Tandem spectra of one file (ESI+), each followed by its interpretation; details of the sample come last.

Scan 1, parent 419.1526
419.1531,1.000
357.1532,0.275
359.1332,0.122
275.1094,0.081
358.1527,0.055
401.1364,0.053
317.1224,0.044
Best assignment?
Likely formula C16H28O11 ([M+Na]+, ion C16H28NaO11+). It comes off at 1.6 min.
Chance of each structure for C16H28O11 [M+Na]+: CC(O)C(C)OC1OC(COC(=O)CC(C)(O)CC(=O)O)C(O)C(O)C1O (in silico) 10% | something else 90%

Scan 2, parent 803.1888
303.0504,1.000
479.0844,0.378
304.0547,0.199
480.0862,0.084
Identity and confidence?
Likely formula C33H38O23 ([M+H]+, ion C33H39O23+). Likely class: Flavonoids. It comes off at 2.9 min.
Chance of each structure for C33H38O23 [M+H]+: Quercetin 3-gentiobioside-7-glucuronide, O=C(O)C1OC(Oc2cc(O)c3c(=O)c(OC4OC(COC5OC(CO)C(O)C(O)C5O)C(O)C(O)C4O)c(-c4ccc(O)c(O)c4)oc3c2)C(O)C(O)C1O 17% | Quercetin 7-glucuronoside 3-sophoroside, O=C(O)C1OC(Oc2cc(O)c3c(=O)c(OC4OC(CO)C(O)C(O)C4OC4OC(CO)C(O)C(O)C4O)c(-c4ccc(O)c(O)c4)oc3c2)C(O)C(O)C1O 15% | O=C(O)C1OC(Oc2cc(O)c3c(=O)c(OC4OC(CO)C(OC5OC(CO)C(O)C(O)C5O)C(O)C4O)c(-c4ccc(O)c(O)c4)oc3c2)C(O)C(O)C1O (in silico) 3% | something else 65%

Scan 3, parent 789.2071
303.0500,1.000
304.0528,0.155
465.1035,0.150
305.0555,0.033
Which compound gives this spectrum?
Composition C33H41O22+; not identified further. Likely class: Flavonoids. It comes off at 3.0 min.

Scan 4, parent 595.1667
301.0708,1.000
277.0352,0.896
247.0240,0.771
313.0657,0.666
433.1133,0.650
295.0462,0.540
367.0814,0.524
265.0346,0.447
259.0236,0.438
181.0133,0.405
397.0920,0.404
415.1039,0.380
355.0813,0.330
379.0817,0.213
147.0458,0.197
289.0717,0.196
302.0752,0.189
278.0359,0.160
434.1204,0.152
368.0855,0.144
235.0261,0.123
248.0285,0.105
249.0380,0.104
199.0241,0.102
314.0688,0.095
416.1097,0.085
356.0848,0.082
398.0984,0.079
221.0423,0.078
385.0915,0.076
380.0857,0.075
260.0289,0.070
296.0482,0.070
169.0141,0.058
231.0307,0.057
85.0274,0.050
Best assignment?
Composition C27H31O15+; not identified further. It comes off at 3.4 min.

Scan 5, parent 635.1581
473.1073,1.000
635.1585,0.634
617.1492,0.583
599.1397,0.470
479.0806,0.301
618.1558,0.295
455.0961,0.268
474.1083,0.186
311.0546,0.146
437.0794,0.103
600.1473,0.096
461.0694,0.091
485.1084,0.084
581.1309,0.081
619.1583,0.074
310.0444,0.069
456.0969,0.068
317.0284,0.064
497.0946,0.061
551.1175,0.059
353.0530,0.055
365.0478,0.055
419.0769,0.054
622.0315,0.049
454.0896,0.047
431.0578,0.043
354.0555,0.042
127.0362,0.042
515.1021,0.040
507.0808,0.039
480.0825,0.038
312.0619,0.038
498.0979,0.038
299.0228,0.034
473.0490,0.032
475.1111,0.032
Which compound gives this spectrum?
Likely formula C27H32O16 ([M+Na]+, ion C27H32NaO16+). It comes off at 3.4 min.
Chance of each structure for C27H32O16 [M+Na]+: Hydroxysafflor Yellow A, O=C1C(=C(O)C=Cc2ccc(O)cc2)C(O)=C(C2OC(CO)C(O)C(O)C2O)C(=O)C1(O)C1OC(CO)C(O)C(O)C1O 28% | O=C(C=Cc1ccc(O)cc1)C1=C(O)C(C(O)C2OCC(O)C(O)C2O)=C(O)C(O)(C2OC(CO)C(O)C(O)C2O)C1=O (in silico) 8% | O=C1C(=C(O)C=Cc2ccc(O)cc2)C(O)=C(C2OC(CO)C(O)C(O)C2O)C(=O)C1(O)C1OC(O)C(O)C(CO)C1O 5% | something else 59%

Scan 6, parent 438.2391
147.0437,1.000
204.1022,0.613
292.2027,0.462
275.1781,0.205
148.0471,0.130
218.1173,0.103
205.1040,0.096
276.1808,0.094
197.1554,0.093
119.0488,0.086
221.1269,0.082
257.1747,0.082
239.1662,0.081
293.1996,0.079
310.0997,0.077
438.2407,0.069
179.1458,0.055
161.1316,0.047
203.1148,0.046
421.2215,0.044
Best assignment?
Level 3: C25H31N3O4 | [M+H]+ | Dicoumaroyl Spermidine or isomer | C(CCNCCCNC(=O)C=Cc1ccc(O)cc1)CNC(=O)C=Cc1ccc(O)cc1. Belongs to Benzene and substituted derivatives. It comes off at 3.8 min.

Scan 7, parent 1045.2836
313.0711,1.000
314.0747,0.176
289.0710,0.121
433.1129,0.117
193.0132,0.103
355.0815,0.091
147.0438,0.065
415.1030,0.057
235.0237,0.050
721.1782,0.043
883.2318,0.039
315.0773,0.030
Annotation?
Likely formula C48H52O26 ([M+H]+, ion C48H53O26+). Likely class: Cinnamic acids and derivatives. It comes off at 3.9 min.
Chance of each structure for C48H52O26 [M+H]+: O=C(C=Cc1ccc(O)cc1)C1=C(O)C2=C(OC(C(O)C(O)C(O)CO)C2C2=C(O)C(=C(O)C=Cc3ccc(O)cc3)C(=O)C(O)(C3OC(CO)C(O)C(O)C3O)C2=O)C(O)(C2OC(CO)C(O)C(O)C2O)C1=O 44% | O=C1C(=C(O)C=Cc2ccc(O)cc2)C(O)=C(C2C3=C(OC2C(O)C(O)C(O)CO)C(=C(O)C=Cc2ccc(O)cc2)C(=O)C(O)(C2OC(CO)C(O)C(O)C2O)C3=O)C(=O)C1(O)C1OC(CO)C(O)C(O)C1O 12% | something else 44%

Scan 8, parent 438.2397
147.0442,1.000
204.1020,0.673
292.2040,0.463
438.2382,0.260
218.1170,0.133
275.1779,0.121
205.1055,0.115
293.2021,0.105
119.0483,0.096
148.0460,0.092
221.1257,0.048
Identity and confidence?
Formula C25H31N3O4, ion [M+H]+. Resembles Dicoumaroyl Spermidine (O=C(C=Cc1ccc(O)cc1)NCCCCNCCCNC(=O)C=Cc1ccc(O)cc1) but not peak for peak; possibly an isomer. Compound class: Benzenoids > Benzene and substituted derivatives. It comes off at 4.8 min.

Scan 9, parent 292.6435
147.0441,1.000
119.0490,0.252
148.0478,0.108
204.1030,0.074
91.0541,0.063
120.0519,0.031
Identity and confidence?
No annotation. It comes off at 4.8 min.

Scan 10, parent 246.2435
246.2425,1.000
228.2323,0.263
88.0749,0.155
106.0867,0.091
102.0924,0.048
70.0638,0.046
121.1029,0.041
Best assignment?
Composition C14H32NO2+; not identified further. It comes off at 5.1 min.

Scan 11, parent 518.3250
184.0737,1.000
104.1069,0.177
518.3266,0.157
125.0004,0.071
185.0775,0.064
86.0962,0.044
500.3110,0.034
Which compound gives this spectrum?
Lipid: LPC 18:3 (C26H48NO7P, [M+H]+). The chain is known only by its carbons and double bonds. It comes off at 6.5 min.

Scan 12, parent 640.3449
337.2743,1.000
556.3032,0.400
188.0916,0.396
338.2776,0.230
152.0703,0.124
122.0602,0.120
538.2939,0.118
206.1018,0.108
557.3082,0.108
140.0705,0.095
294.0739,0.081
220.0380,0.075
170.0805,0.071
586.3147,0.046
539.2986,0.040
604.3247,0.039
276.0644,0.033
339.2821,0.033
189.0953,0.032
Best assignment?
Likely formula C29H54NO12P ([M+H]+, ion C29H55NO12P+). Likely class: Glycerophospholipids. It comes off at 6.6 min.
Chance of each structure for C29H54NO12P [M+H]+: CCCCCC=CCC=CCCCCCCCC(=O)OCC(O)COP(=O)(O)OCCNCC1(O)OCC(O)C(O)C1O 44% | CCCCCC=CCC=CCCCCCCCC(=O)OC(CO)COP(=O)(O)OCCNCC1(O)OCC(O)C(O)C1O 27% | Hexosyl LPE 18:2, CCCCCC=CCC=CCCCCCCCC(=O)OC(CO)COP(=O)(O)OCCNC1OC(CO)C(O)C(O)C1O 6% | something else 23%

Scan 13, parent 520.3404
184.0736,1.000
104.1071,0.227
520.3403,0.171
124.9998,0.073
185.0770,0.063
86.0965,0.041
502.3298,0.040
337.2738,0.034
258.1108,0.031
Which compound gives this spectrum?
Level 3: LPC 18:2 | C26H50NO7P | [M+H]+. It comes off at 6.8 min.

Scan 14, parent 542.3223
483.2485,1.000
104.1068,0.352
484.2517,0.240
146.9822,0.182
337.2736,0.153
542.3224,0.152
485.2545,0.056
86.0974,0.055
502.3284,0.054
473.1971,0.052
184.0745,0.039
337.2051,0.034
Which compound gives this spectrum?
Likely formula C26H50NO7P ([M+Na]+, ion C26H50NNaO7P+). Likely class: Glycerophospholipids. It comes off at 6.8 min.

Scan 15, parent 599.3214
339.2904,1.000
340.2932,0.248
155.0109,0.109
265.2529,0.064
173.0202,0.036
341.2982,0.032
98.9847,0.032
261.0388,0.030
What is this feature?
Likely formula C27H51O12P ([M+H]+, ion C27H52O12P+). Likely class: Glycerophospholipids. It comes off at 6.9 min.

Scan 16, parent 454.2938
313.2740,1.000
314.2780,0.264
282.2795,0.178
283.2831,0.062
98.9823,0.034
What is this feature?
LPE 16:0, C21H44NO7P, [M+H]+; lysophosphatidylethanolamine by its class-specific fragments. It comes off at 6.9 min.

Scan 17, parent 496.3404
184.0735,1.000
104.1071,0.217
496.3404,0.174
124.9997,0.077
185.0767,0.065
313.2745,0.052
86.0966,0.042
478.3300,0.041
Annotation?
lysophosphatidylcholine; LPC 16:0; C24H50NO7P; [M+H]+. It comes off at 7.0 min.

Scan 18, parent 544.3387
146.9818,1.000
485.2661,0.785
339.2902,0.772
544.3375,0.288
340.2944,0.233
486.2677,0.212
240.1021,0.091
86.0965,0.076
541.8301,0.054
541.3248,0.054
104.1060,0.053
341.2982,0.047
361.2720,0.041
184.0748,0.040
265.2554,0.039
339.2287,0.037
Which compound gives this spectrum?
Likely formula C26H52NO7P ([M+Na]+, ion C26H52NNaO7P+). Likely class: Glycerophospholipids. It comes off at 7.1 min.

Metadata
Source given for the study: food metagenome
MS platform: maXis
Sample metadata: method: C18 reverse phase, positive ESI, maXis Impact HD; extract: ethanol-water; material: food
Dataset: GFOP - Food - Plate1-26;28
Tags: Food, Global FoodOmics, GFOP, Beverage
